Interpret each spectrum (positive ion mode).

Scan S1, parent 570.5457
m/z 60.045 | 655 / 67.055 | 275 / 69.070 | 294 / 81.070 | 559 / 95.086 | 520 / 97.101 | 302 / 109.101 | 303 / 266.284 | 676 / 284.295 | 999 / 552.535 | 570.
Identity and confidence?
C35H72NO4+; most likely C35H71NO4 as [M+H]+. No structure assigned. Likely class: Sphingolipids. Confidence 0.98. Retention time: 7.6 min.
Peak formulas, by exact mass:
m/z 60.045 C2H6NO+
m/z 67.055 C5H7+
m/z 69.070 C5H9+
m/z 81.070 C6H9+
m/z 95.086 C7H11+
m/z 97.101 C7H13+
m/z 109.101 C8H13+
m/z 266.284 C18H36N+
m/z 284.295 C18H38NO+
m/z 552.535 C35H70NO3+ (loss of H2O)

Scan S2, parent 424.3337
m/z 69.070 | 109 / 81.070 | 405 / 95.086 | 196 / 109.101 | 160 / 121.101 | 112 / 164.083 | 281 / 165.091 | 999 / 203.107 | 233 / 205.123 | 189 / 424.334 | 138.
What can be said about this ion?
Formula only (level 4): ion C29H44O2+; adduct uncertain. Retention time: 7.6 min.
Peak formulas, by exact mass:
m/z 69.070 C5H9+
m/z 81.070 C6H9+
m/z 95.086 C7H11+
m/z 109.101 C8H13+
m/z 121.101 C9H13+
m/z 164.083 C10H12O2+•
m/z 165.091 C10H13O2+
m/z 203.107 C13H15O2+
m/z 205.123 C13H17O2+
m/z 424.334 precursor

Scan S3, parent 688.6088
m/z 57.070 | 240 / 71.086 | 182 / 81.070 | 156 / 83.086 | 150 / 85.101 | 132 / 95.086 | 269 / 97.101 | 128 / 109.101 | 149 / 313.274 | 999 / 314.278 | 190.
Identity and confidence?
C40H82NO7+; most likely C40H78O7 as [M+NH4]+. No structure assigned. Confidence 0.91. Retention time: 7.6 min.
Peak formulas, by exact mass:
m/z 57.070 C4H9+
m/z 71.086 C5H11+
m/z 81.070 C6H9+
m/z 83.086 C6H11+
m/z 85.101 C6H13+
m/z 95.086 C7H11+
m/z 97.101 C7H13+
m/z 109.101 C8H13+
m/z 313.274 C19H37O3+
Structure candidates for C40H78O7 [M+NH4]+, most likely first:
CCCCCCCCCCCCCCCCCC(=O)OCC(O)COCC(O)COC(=O)CCCCCCCCCCCCCCC (in silico) (0.06)
CCCCCCCCCCCCCCCCCC(=O)OCC(COC(=O)CCCCCCCCCCCCCCC)OCC(O)CO (0.04)
CCCCCCCCCCCCCCCCCC(=O)OCC(CO)OC(CO)COC(=O)CCCCCCCCCCCCCCC (0.04)
not listed (0.86)

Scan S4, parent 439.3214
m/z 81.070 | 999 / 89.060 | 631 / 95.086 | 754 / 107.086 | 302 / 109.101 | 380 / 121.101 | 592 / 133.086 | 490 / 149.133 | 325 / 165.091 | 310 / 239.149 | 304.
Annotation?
Composition C29H43O3+; not identified further. Likely class: Prenol lipids. Confidence 1.00. Retention time: 7.6 min.
Peak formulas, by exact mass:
m/z 81.070 C6H9+
m/z 95.086 C7H11+
m/z 107.086 C8H11+
m/z 109.101 C8H13+
m/z 121.101 C9H13+
m/z 149.133 C11H17+
m/z 165.091 C10H13O2+
Structure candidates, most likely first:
CC(C)=CCCC(C)=CCCC(C)=CCCC(C)(O)CCC12OC1(C)C(=O)C(C)=C(C)C2=O as [M+H-H2O]+ (0.18)
CC(C)=CCCC(C)=CCCC(C)=CCCC(C)(O)CCC1=C(C)C(=O)C2(C)OC2(C)C1=O as [M+H-H2O]+ (0.07)
CC(C)=CCCC(C)=CCCC(C)=CCCC1(C)CCc2c(C=O)c(O)c(C)c(C)c2O1 as [M+H]+ (0.07)
not listed (0.68)

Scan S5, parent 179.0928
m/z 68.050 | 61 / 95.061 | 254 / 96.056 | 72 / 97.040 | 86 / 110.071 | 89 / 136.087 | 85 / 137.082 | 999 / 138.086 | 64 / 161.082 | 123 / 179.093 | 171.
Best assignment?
Composition C8H11N4O+; not identified further. Confidence 0.96. Retention time: 7.6 min.
Peak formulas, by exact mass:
m/z 68.050 C4H6N+ (loss of C4H5N3O)
m/z 95.061 C5H7N2+ (loss of C3H4N2O)
m/z 96.056 C4H6N3+ (loss of C4H5NO)
m/z 97.040 C4H5N2O+ (loss of C4H6N2)
m/z 110.071 C5H8N3+ (loss of C3H3NO)
m/z 136.087 C7H10N3+ (loss of HNCO)
m/z 137.082 C6H9N4+ (loss of C2H2O)
m/z 161.082 C8H9N4+ (loss of H2O)
m/z 179.093 precursor

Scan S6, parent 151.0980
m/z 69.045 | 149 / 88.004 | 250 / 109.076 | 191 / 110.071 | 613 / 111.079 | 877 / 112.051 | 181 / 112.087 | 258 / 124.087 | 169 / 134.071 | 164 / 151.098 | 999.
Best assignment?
Composition C7H11N4+; not identified further. Confidence 0.99. Retention time: 7.7 min.
Peak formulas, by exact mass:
m/z 69.045 C3H5N2+ (loss of C4H6N2)
m/z 109.076 C6H9N2+ (loss of CH2N2)
m/z 110.071 C5H8N3+ (loss of C2H3N)
m/z 112.087 C5H10N3+ (loss of C2HN)
m/z 124.087 C6H10N3+ (loss of HCN)
m/z 134.071 C7H8N3+ (loss of NH3)
m/z 151.098 precursor

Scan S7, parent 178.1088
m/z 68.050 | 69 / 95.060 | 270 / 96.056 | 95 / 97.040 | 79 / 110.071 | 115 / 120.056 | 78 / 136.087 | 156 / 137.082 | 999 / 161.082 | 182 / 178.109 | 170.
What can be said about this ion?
Composition C8H12N5+; not identified further. Confidence 1.00. Retention time: 7.6 min.
Peak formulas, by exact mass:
m/z 68.050 C4H6N+ (loss of C4H6N4)
m/z 95.060 C5H7N2+ (loss of C3H5N3)
m/z 96.056 C4H6N3+ (loss of C4H6N2)
m/z 110.071 C5H8N3+ (loss of C3H4N2)
m/z 120.056 C6H6N3+ (loss of C2H6N2)
m/z 136.087 C7H10N3+ (loss of CH2N2)
m/z 137.082 C6H9N4+ (loss of C2H3N)
m/z 161.082 C8H9N4+ (loss of NH3)
m/z 178.109 precursor

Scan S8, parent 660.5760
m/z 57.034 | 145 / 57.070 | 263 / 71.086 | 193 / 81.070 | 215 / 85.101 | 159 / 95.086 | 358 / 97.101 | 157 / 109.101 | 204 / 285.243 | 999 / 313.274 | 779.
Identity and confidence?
C38H78NO7+; most likely C38H74O7 as [M+NH4]+. No structure assigned. Likely class: Glycerolipids. Confidence 0.95. Retention time: 7.7 min.
Peak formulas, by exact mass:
m/z 57.034 C3H5O+
m/z 57.070 C4H9+
m/z 71.086 C5H11+
m/z 81.070 C6H9+
m/z 85.101 C6H13+
m/z 95.086 C7H11+
m/z 97.101 C7H13+
m/z 109.101 C8H13+
m/z 285.243 C17H33O3+
m/z 313.274 C19H37O3+

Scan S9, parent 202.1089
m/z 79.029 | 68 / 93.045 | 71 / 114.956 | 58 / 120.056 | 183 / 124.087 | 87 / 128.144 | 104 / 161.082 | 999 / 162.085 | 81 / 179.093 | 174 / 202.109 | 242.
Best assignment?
Composition C10H12N5+; not identified further. Confidence 0.99. Retention time: 7.5 min.
Peak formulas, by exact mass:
m/z 79.029 C4H3N2+ (loss of C6H9N3)
m/z 93.045 C5H5N2+ (loss of C5H7N3)
m/z 120.056 C6H6N3+ (loss of C4H6N2)
m/z 124.087 C6H10N3+ (loss of C4H2N2)
m/z 161.082 C8H9N4+ (loss of C2H3N)
m/z 202.109 precursor

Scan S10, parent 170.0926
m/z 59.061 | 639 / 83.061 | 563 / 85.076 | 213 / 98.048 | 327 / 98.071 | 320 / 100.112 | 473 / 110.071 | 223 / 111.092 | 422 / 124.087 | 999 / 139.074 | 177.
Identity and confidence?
C7H12N3O2+; most likely C7H11N3O2 as [M+H]+. No structure assigned. Confidence 0.79. Retention time: 7.6 min.
Peak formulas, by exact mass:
m/z 59.061 C2H7N2+ (loss of C5H5NO2)
m/z 83.061 C4H7N2+ (loss of C3H5NO2)
m/z 85.076 C4H9N2+ (loss of C3H3NO2)
m/z 98.071 C4H8N3+ (loss of C3H4O2)
m/z 110.071 C5H8N3+ (loss of C2H4O2)
m/z 111.092 C6H11N2+ (loss of CHNO2)
m/z 124.087 C6H10N3+ (loss of CH2O2)
m/z 139.074 C6H9N3O+•

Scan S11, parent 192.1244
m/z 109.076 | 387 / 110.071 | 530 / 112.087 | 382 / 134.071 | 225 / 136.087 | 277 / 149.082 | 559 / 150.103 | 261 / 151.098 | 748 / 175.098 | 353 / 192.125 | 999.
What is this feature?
Composition C9H14N5+; not identified further. Confidence 0.96. Retention time: 7.7 min.
Peak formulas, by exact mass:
m/z 109.076 C6H9N2+ (loss of C3H5N3)
m/z 110.071 C5H8N3+ (loss of C4H6N2)
m/z 112.087 C5H10N3+ (loss of C4H4N2)
m/z 134.071 C7H8N3+ (loss of C2H6N2)
m/z 136.087 C7H10N3+ (loss of C2H4N2)
m/z 149.082 C7H9N4+ (loss of C2H5N)
m/z 150.103 C8H12N3+ (loss of CH2N2)
m/z 151.098 C7H11N4+ (loss of C2H3N)
m/z 175.098 C9H11N4+ (loss of NH3)
m/z 192.125 precursor

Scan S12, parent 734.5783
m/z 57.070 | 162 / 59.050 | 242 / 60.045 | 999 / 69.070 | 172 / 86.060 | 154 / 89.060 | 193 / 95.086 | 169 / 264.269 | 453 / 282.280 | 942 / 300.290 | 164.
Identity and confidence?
C40H80NO10+; most likely C40H79NO10 as [M+H]+. No structure assigned. Confidence 0.95. Retention time: 7.6 min.
Peak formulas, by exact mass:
m/z 57.070 C4H9+
m/z 59.050 C3H7O+
m/z 60.045 C2H6NO+
m/z 69.070 C5H9+
m/z 86.060 C4H8NO+
m/z 95.086 C7H11+
m/z 264.269 C18H34N+
m/z 282.280 C18H36NO+
m/z 300.290 C18H38NO2+

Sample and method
Species: Mus musculus
Mass spectrometer: Q Exactive
Preparation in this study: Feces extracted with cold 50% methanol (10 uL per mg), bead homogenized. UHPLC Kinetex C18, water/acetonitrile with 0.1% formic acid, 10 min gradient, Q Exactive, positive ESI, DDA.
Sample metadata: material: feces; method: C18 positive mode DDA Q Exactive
Study: Maternal Infant Mouse Antibiotics
